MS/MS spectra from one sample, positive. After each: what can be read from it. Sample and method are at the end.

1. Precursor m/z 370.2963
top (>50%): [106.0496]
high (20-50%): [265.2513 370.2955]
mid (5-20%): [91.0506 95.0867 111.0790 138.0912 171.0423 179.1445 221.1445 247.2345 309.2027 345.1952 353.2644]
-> Composition C21H40NO4+; not identified further. Retention time: 6.0 min.
Peak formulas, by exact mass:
- 95.0867 C7H11+
- 106.0496 C3H8NO3+
- 111.0790 C7H11O+
- 138.0912 C8H12NO+
- 265.2513 C18H33O+
- 353.2644 C21H37O4+ (NH3 lost)
- 370.2955 C21H40NO4+ (precursor)

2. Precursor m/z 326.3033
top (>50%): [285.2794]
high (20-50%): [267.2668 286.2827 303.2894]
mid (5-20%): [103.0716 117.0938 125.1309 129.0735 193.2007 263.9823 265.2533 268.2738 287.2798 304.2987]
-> Composition C20H40NO2+; not identified further. Retention time: 1.0 min.
Peak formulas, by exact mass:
- 125.1309 C9H17+
- 265.2533 C18H33O+ (C2H7NO lost)
- 267.2668 C18H35O+ (C2H5NO lost)
- 285.2794 C18H37O2+ (C2H3N lost)

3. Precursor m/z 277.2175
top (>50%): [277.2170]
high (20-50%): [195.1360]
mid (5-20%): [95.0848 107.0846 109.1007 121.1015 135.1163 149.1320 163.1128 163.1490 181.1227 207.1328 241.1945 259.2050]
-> Composition C18H29O2+; not identified further. Retention time: 5.8 min.
Peak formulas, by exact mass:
- 95.0848 C7H11+
- 107.0846 C8H11+
- 109.1007 C8H13+
- 121.1015 C9H13+
- 135.1163 C10H15+
- 149.1320 C11H17+
- 163.1490 C12H19+
- 181.1227 C11H17O2+ (C7H12 lost)
- 195.1360 C12H19O2+ (C6H10 lost)
- 241.1945 C18H25+ (2 H2O lost)
- 259.2050 C18H27O+ (H2O lost)
- 277.2170 C18H29O2+ (precursor)

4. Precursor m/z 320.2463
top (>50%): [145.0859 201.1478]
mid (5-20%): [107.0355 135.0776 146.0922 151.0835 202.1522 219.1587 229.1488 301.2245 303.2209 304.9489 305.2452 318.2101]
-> Ion C16H34NO5+, likely [M+NH4]+ of C16H30O5; structure open. Retention time: 6.7 min.
Peak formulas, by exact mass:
- 145.0859 C7H13O3+
- 201.1478 C11H21O3+
- 219.1587 C11H23O4+

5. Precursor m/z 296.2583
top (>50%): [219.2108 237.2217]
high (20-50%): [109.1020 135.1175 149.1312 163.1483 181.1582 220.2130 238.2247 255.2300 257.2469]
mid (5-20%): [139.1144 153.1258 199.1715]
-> Composition C18H34NO2+; not identified further. This ion alone may not settle the call. Retention time: 7.2 min.
Peak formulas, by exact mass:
- 109.1020 C8H13+
- 135.1175 C10H15+
- 149.1312 C11H17+
- 153.1258 C10H17O+
- 163.1483 C12H19+
- 181.1582 C12H21O+
- 219.2108 C16H27+ (C2H7NO2 lost)
- 237.2217 C16H29O+ (C2H5NO lost)
- 255.2300 C16H31O2+ (C2H3N lost)
- 257.2469 C16H33O2+ (C2HN lost)

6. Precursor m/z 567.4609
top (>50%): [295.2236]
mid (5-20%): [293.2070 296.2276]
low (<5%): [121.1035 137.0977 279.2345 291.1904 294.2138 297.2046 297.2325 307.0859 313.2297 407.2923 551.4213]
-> Composition C32H64NaO6+; not identified further. This ion alone may not settle the call. Retention time: 5.8 min.

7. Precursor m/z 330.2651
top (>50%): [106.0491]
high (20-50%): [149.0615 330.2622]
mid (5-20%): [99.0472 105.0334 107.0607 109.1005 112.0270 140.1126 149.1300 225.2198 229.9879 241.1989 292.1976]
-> Composition C18H36NO4+; not identified further. Retention time: 5.5 min.
Peak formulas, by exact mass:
- 105.0334 C7H5O+
- 106.0491 C3H8NO3+
- 109.1005 C8H13+
- 149.1300 C11H17+
- 225.2198 C15H29O+
- 330.2622 C18H36NO4+ (precursor)

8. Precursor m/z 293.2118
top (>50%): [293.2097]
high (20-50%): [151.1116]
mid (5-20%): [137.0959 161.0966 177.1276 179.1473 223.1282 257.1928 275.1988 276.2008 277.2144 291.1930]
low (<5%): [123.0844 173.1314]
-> Composition C18H29O3+; not identified further. Retention time: 5.6 min.
Peak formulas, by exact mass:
- 137.0959 C9H13O+
- 151.1116 C10H15O+
- 161.0966 C11H13O+
- 173.1314 C13H17+
- 177.1276 C12H17O+
- 275.1988 C18H27O2+ (H2O lost)
- 293.2097 C18H29O3+ (precursor)

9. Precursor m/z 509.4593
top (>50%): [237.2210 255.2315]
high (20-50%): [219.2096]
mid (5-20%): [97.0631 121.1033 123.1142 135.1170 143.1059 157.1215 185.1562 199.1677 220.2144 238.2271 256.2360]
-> Composition C32H61O4+; not identified further. Retention time: 7.2 min.
Peak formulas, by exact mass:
- 97.0631 C6H9O+
- 135.1170 C10H15+
- 143.1059 C8H15O2+
- 157.1215 C9H17O2+
- 199.1677 C12H23O2+
- 219.2096 C16H27+
- 237.2210 C16H29O+
- 255.2315 C16H31O2+

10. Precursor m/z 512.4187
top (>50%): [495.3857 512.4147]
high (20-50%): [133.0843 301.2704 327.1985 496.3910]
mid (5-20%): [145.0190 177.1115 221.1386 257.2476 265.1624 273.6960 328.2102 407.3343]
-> Ion C26H58NO8+, likely [M+NH4]+ of C26H54O8; structure open. Likely class: Organooxygen compounds. Retention time: 6.6 min.
Structure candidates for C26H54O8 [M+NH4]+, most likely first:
- Dodecylheptaglycol, CCCCCCCCCCCCOCCOCCOCCOCCOCCOCCOCCO 42%
- none of these 58%
Peak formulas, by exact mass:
- 133.0843 C6H13O3+
- 177.1115 C8H17O4+
- 221.1386 C10H21O5+
- 257.2476 C16H33O2+
- 265.1624 C12H25O6+
- 327.1985 C14H31O8+
- 407.3343 C22H47O6+
- 495.3857 C26H55O8+ (NH3 lost)
- 512.4147 C26H58NO8+ (precursor)

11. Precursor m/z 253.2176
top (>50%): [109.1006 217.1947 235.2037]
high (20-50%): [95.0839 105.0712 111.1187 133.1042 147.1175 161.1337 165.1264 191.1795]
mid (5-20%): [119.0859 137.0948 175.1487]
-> Composition C16H29O2+; not identified further. Retention time: 6.7 min.
Peak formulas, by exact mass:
- 95.0839 C7H11+
- 105.0712 C8H9+
- 109.1006 C8H13+
- 119.0859 C9H11+
- 137.0948 C9H13O+
- 165.1264 C11H17O+ (C5H12O lost)
- 175.1487 C13H19+ (C3H10O2 lost)
- 191.1795 C14H23+ (C2H6O2 lost)
- 217.1947 C16H25+ (2 H2O lost)
- 235.2037 C16H27O+ (H2O lost)

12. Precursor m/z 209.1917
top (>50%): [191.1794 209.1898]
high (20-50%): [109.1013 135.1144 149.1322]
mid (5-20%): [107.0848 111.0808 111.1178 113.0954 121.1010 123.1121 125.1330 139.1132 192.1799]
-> Composition C14H25O+; not identified further. Retention time: 6.5 min.
Peak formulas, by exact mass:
- 107.0848 C8H11+
- 109.1013 C8H13+
- 111.0808 C7H11O+ (C7H14 lost)
- 111.1178 C8H15+ (C6H10O lost)
- 113.0954 C7H13O+ (C7H12 lost)
- 121.1010 C9H13+ (C5H12O lost)
- 125.1330 C9H17+ (C5H8O lost)
- 135.1144 C10H15+ (C4H10O lost)
- 149.1322 C11H17+ (C3H8O lost)
- 191.1794 C14H23+ (H2O lost)
- 209.1898 C14H25O+ (precursor)

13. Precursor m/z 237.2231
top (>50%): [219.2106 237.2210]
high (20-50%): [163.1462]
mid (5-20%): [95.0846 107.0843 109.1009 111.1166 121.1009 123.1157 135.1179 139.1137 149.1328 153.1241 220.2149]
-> Composition C16H29O+; not identified further. Retention time: 7.1 min.
Peak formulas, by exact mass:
- 95.0846 C7H11+
- 107.0843 C8H11+
- 109.1009 C8H13+
- 111.1166 C8H15+
- 121.1009 C9H13+
- 123.1157 C9H15+
- 135.1179 C10H15+
- 149.1328 C11H17+ (C5H12O lost)
- 163.1462 C12H19+ (C4H10O lost)
- 219.2106 C16H27+ (H2O lost)
- 237.2210 C16H29O+ (precursor)

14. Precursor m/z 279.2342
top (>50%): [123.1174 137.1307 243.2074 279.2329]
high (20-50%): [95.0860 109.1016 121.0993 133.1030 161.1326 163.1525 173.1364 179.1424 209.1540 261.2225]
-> Composition C18H31O2+; not identified further. Retention time: 7.0 min.
Peak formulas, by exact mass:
- 95.0860 C7H11+
- 109.1016 C8H13+
- 121.0993 C9H13+
- 123.1174 C9H15+
- 137.1307 C10H17+
- 161.1326 C12H17+
- 179.1424 C12H19O+
- 209.1540 C13H21O2+ (C5H10 lost)
- 243.2074 C18H27+ (2 H2O lost)
- 261.2225 C18H29O+ (H2O lost)
- 279.2329 C18H31O2+ (precursor)

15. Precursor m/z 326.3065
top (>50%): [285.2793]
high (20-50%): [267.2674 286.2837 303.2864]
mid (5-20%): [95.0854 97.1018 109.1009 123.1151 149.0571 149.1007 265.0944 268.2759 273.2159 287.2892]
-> Composition C20H40NO2+; not identified further. Retention time: 1.7 min.
Peak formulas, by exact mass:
- 95.0854 C7H11+
- 97.1018 C7H13+
- 109.1009 C8H13+
- 123.1151 C9H15+
- 267.2674 C18H35O+ (C2H5NO lost)
- 285.2793 C18H37O2+ (C2H3N lost)

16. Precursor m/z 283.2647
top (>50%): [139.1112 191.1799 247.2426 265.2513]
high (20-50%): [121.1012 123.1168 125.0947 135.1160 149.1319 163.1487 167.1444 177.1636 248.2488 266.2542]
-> Ion C18H35O2+, likely [M+H]+ of C18H34O2; structure open. Retention time: 7.8 min.
Peak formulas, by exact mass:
- 121.1012 C9H13+
- 123.1168 C9H15+
- 125.0947 C8H13O+
- 135.1160 C10H15+
- 139.1112 C9H15O+
- 149.1319 C11H17+
- 247.2426 C18H31+ (2 H2O lost)
- 265.2513 C18H33O+ (H2O lost)

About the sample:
Source: Homo sapiens
MS platform: maXis
Material: skin swab
Data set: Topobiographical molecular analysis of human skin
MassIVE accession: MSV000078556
